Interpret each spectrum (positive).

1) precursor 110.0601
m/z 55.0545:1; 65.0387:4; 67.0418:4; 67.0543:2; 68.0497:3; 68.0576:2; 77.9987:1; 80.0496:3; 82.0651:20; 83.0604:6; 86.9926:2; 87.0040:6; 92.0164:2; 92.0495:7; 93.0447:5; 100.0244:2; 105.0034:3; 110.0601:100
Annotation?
Ion formula C6H8NO+; adduct and structure open. Confidence 1.00. RT = 0.6 min.
Peak assignments: m/z 110.0601 C6H8NO+ precursor; m/z 92.0495 C6H6N+; m/z 82.0651 C5H8N+; m/z 80.0496 C5H6N+; m/z 68.0497 C4H6N+; m/z 67.0543 C5H7+; m/z 65.0387 C5H5+; m/z 55.0545 C4H7+

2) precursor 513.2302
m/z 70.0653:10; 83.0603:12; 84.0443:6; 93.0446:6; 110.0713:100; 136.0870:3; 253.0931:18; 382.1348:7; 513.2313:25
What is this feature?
Likely formula C21H32N6O9 ([M+H]+, ion C21H33N6O9+). Confidence 0.98. RT = 1.3 min.
Peak assignments: m/z 513.2313 C21H33N6O9+ precursor; m/z 382.1348 C15H20N5O7+; m/z 253.0931 C10H13N4O4+; m/z 110.0713 C5H8N3+; m/z 93.0446 C5H5N2+; m/z 84.0443 C4H6NO+; m/z 83.0603 C4H7N2+; m/z 70.0653 C4H8N+
Chance of each structure for C21H32N6O9 [M+H]+: CC(C)CC(NC(=O)C(CCC(=O)O)NC(=O)C(CC(=O)O)NC(=O)C(N)Cc1cnc[nH]1)C(=O)O (22%); CCC(C)C(NC(=O)C(CCC(=O)O)NC(=O)C(CC(=O)O)NC(=O)C(N)Cc1cnc[nH]1)C(=O)O (in silico) (8%); other (70%)

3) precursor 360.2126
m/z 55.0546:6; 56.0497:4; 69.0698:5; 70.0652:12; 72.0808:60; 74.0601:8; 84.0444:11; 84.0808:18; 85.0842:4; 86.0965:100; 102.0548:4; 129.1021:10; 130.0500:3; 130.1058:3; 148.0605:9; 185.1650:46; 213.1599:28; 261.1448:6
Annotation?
Likely formula C16H29N3O6 ([M+H]+, ion C16H30N3O6+). Likely class: Polypeptides. Confidence 0.97. RT = 1.7 min.
Peak assignments: m/z 261.1448 C11H21N2O5+; m/z 213.1599 C11H21N2O2+; m/z 185.1650 C10H21N2O+; m/z 148.0605 C5H10NO4+; m/z 129.1021 C6H13N2O+; m/z 86.0965 C5H12N+; m/z 84.0808 C5H10N+; m/z 84.0444 C4H6NO+; m/z 74.0601 C3H8NO+; m/z 72.0808 C4H10N+; m/z 70.0652 C4H8N+; m/z 69.0698 C5H9+; m/z 55.0546 C4H7+
Chance of each structure for C16H29N3O6 [M+H]+: Ile-Val-Glu, CCC(C)C(N)C(=O)NC(C(=O)NC(CCC(=O)O)C(=O)O)C(C)C (48%); Leu-Val-Glu, CC(C)CC(N)C(=O)NC(C(=O)NC(CCC(=O)O)C(=O)O)C(C)C (6%); Val-Ile-Glu, CCC(C)C(NC(=O)C(N)C(C)C)C(=O)NC(CCC(=O)O)C(=O)O (4%); other (42%)

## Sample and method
Organism or sample type: Mus musculus
Acquired on: Q Exactive
Preparation in this study: Aqueous-organic mixed extraction of frozen tissue; reverse phase C8 LC, Q Exactive Plus, positive ESI, data-dependent MS2; sulfadimethoxine and sulfachloropyridazine internal standards.
Sample metadata: method: reverse phase C8, positive ESI, Q Exactive Plus, ddMS2; time: 89 days post infection; health: Chagas disease; treatment: Trypanosoma cruzi infection; material: cecum tissue
Title: Mice GIMap Large-Intestine Positive
